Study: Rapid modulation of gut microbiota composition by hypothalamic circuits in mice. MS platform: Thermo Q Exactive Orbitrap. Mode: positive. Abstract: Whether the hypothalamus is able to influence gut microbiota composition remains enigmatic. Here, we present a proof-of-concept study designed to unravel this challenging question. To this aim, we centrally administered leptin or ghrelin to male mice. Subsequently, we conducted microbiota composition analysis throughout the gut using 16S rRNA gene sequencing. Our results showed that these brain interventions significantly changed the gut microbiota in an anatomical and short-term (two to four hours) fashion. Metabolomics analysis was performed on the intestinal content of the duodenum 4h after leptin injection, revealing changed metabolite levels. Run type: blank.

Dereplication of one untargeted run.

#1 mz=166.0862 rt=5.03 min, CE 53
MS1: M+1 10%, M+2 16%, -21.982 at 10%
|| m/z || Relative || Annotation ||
|| 92.0016 || 0.087 ||  ||
|| 93.0701 || 0.115 || C7H9+ from *Cc1ccccc1 ||
|| 95.0494 || 0.180 || C6H7O+ (loss of C3H5NO) ||
|| 103.0544 || 0.387 || C8H7+ (loss of CH5NO2) ||
|| 116.9443 || 0.053 ||  ||
|| 120.0810 || 1.000 || C8H10N+ phenylalanine immonium ||
|| 121.0653 || 0.056 || C8H9O+ (loss of CH3NO) ||
|| 122.0602 || 0.123 || C7H8NO+ (loss of C2H4O) ||
|| 137.0833 || 0.095 ||  ||
ID: Phenylalanine, NC(Cc1ccccc1)C(=O)O; C9H11NO2, [M+H]+. No standard was run. Class: Carboxylic acids and derivatives.
Candidates for C9H11NO2 [M+H]+, with the chance of each: 0.92 Phenylalanine, NC(Cc1ccccc1)C(=O)O; 0.08 something else

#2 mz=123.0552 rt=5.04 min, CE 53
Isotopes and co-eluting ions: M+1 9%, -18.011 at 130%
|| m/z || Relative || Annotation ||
|| 53.9843 || 0.028 ||  ||
|| 78.0339 || 0.075 || C5H4N+ (loss of CH3NO) ||
|| 80.0498 || 0.094 || C5H6N+ (loss of HNCO) ||
|| 95.0604 || 0.222 || C5H7N2+ (loss of CO) ||
|| 96.0447 || 0.038 || C5H6NO+ (loss of HCN) ||
|| 111.0418 || 0.033 ||  ||
|| 123.0554 || 1.000 || precursor ||
ID: C6H7N2O+; most likely C6H6N2O as [M+H]+. No structure assigned.
Candidates for C6H6N2O [M+H]+, with the chance of each: 0.05 Nicotinamide, NC(=O)c1cccnc1; 0.05 2-amino-4-iminocyclohexa-2,5-dien-1-one, N=C1C=CC(=O)C(N)=C1; 0.05 Isonicotinamide, NC(=O)c1ccncc1; 0.03 4,5-dihydro-1H-pyrrolo[3,4-b]pyrrol-6-one, O=C1NCc2cc[nH]c21; 0.82 something else

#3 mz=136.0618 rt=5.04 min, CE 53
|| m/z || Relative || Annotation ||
|| 55.0841 || 0.049 ||  ||
|| 56.0708 || 0.047 ||  ||
|| 91.0543 || 0.168 ||  ||
|| 92.0011 || 0.102 ||  ||
|| 92.0241 || 0.079 || C4H2N3+ (loss of CH4N2) ||
|| 119.0355 || 0.293 || C5H3N4+ (loss of NH3) ||
|| 136.0620 || 1.000 || precursor ||
ID: Composition C5H6N5+; not identified further.

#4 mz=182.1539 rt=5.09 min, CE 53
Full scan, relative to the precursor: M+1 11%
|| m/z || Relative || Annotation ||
|| 58.0655 || 1.000 || C3H8N+ ||
|| 59.0494 || 0.209 || C3H7O+ ||
|| 79.0545 || 0.065 || C6H7+ ||
|| 81.0700 || 0.103 || C6H9+ ||
|| 91.0542 || 0.062 || C7H7+ (loss of C4H13NO) ||
|| 108.0807 || 0.333 || C7H10N+ (loss of C4H10O) ||
|| 109.0653 || 0.078 || C7H9O+ (loss of C4H11N) ||
|| 124.1121 || 0.586 || C8H14N+ (loss of C3H6O) ||
|| 141.1133 || 0.100 ||  ||
|| 182.1544 || 0.382 || precursor ||
ID: C11H20NO+; most likely C11H19NO as [M+H]+. No structure assigned.

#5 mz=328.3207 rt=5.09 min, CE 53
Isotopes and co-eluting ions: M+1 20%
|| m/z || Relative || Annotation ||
|| 57.0702 || 0.149 || C4H9+ ||
|| 70.0652 || 0.151 || C4H8N+ ||
|| 72.0809 || 0.967 || C4H10N+ ||
|| 90.0915 || 0.222 || C4H12NO+ ||
|| 116.9034 || 0.068 ||  ||
|| 283.2624 || 0.179 ||  ||
|| 295.2678 || 0.070 ||  ||
|| 328.3208 || 1.000 || precursor ||
ID: C20H42NO2+; most likely C20H41NO2 as [M+H]+. No structure assigned. Class: Fatty Acyls.
Candidates for C20H41NO2 [M+H]+, with the chance of each: 0.16 2-(dimethylamino)ethyl hexadecanoate, CCCCCCCCCCCCCCCC(=O)OCCN(C)C; 0.09 1-(dimethylamino)ethyl hexadecanoate, CCCCCCCCCCCCCCCC(=O)OC(C)N(C)C; 0.75 something else

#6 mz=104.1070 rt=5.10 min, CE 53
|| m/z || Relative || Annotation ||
|| 58.0655 || 1.000 || C3H8N+ (loss of C2H6O) ||
|| 60.0811 || 0.200 || C3H10N+ (loss of C2H4O) ||
|| 87.0441 || 0.043 ||  ||
|| 92.0029 || 0.031 ||  ||
|| 104.1071 || 0.713 || precursor ||
ID: Composition C5H14NO+; not identified further. Class: Organonitrogen compounds.

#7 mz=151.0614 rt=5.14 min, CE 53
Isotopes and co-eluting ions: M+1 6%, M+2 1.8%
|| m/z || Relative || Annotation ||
|| 55.0294 || 0.050 || C2H3N2+ (loss of C4H4N2O) ||
|| 82.0400 || 0.032 || C3H4N3+ (loss of C3H3NO) ||
|| 94.0400 || 0.051 || C4H4N3+ (loss of C2H3NO) ||
|| 96.0556 || 0.025 || C4H6N3+ (loss of C2HNO) ||
|| 106.0401 || 0.025 || C5H4N3+ (loss of CH3NO) ||
|| 108.0557 || 0.025 || C5H6N3+ (loss of HNCO) ||
|| 110.0350 || 0.134 || C4H4N3O+ (loss of C2H3N) ||
|| 124.0504 || 0.036 || C5H6N3O+ (loss of HCN) ||
|| 133.0513 || 0.078 || C6H5N4+ (loss of H2O) ||
|| 151.0616 || 1.000 || precursor ||
ID: Level 3: related to the [M+H]+ ion of Hypoxanthine, O=c1[nH]cnc2[nH]cnc12, with +CH2 (+14.0157 Da). 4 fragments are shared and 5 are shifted. That gives C6H6N4O ([M+H]+). The formula is firmer than the structure.

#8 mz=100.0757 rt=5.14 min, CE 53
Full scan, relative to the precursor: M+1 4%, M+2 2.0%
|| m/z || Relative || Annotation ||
|| 53.0026 || 0.039 ||  ||
|| 58.0654 || 0.167 || C3H8N+ (loss of C2H2O) ||
|| 60.0447 || 1.000 || C2H6NO+ (loss of C3H4) ||
|| 61.0399 || 0.725 ||  ||
|| 72.0445 || 0.187 || C3H6NO+ (loss of C2H4) ||
|| 87.0680 || 0.539 ||  ||
ID: Composition C5H10NO+; not identified further.

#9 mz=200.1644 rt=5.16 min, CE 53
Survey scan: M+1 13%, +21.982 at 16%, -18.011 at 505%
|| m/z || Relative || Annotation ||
|| 55.0546 || 0.263 || C4H7+ ||
|| 58.0655 || 1.000 || C3H8N+ ||
|| 59.0494 || 0.170 || C3H7O+ ||
|| 83.0491 || 0.722 || C5H7O+ ||
|| 84.0809 || 0.518 || C5H10N+ ||
|| 92.0021 || 0.321 ||  ||
|| 97.9351 || 0.149 ||  ||
|| 142.1226 || 0.442 || C8H16NO+ (loss of C3H6O) ||
|| 182.1538 || 0.413 || C11H20NO+ (loss of H2O) ||
|| 200.1642 || 0.935 || precursor ||
ID: Composition C11H22NO2+; not identified further.

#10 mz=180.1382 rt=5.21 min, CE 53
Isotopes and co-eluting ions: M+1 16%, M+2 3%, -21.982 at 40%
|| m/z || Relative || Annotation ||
|| 59.0494 || 0.163 || C3H7O+ ||
|| 79.0543 || 0.139 || C6H7+ ||
|| 92.0014 || 0.059 ||  ||
|| 92.1104 || 0.338 ||  ||
|| 106.0655 || 0.071 || C7H8N+ (loss of C4H10O) ||
|| 107.0728 || 0.102 || C7H9N+• ||
|| 122.0966 || 1.000 || C8H12N+ (loss of C3H6O) ||
|| 180.1380 || 0.446 || precursor ||
ID: Composition C11H18NO+; not identified further. Class: Benzene and substituted derivatives.

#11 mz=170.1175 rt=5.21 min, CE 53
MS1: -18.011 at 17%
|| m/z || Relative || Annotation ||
|| 67.0684 || 0.179 ||  ||
|| 84.0444 || 0.444 || C4H6NO+ (loss of C5H10O) ||
|| 84.0807 || 0.461 || C5H10N+ (loss of C4H6O2) ||
|| 112.0755 || 1.000 || C6H10NO+ (loss of C3H6O) ||
|| 152.1070 || 0.322 || C9H14NO+ (loss of H2O) ||
|| 170.1178 || 0.759 || precursor ||
ID: Composition C9H16NO2+; not identified further.

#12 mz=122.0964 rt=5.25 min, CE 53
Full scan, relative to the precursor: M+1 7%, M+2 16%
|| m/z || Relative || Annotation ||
|| 53.0389 || 0.021 || C4H5+ (loss of C4H7N) ||
|| 75.0756 || 0.057 ||  ||
|| 79.0543 || 0.107 || C6H7+ (loss of C2H5N) ||
|| 80.9481 || 0.027 ||  ||
|| 81.0701 || 0.022 || C6H9+ (loss of C2H3N) ||
|| 95.0489 || 0.033 ||  ||
|| 105.0697 || 0.112 || C8H9+ (loss of NH3) ||
|| 106.0652 || 0.027 || C7H8N+ (loss of CH4) ||
|| 107.0731 || 0.037 ||  ||
|| 122.0965 || 1.000 || precursor ||
ID: C8H12N+; most likely C8H11N as [M+H]+. No structure assigned.
Candidates for C8H11N [M+H]+, with the chance of each: 0.19 2,4,6-Trimethylpyridine, Cc1cc(C)nc(C)c1; 0.04 3,5-Xylidine, Cc1cc(C)cc(N)c1; 0.03 2,3,6-trimethylpyridine, Cc1ccc(C)c(C)n1; 0.74 something else
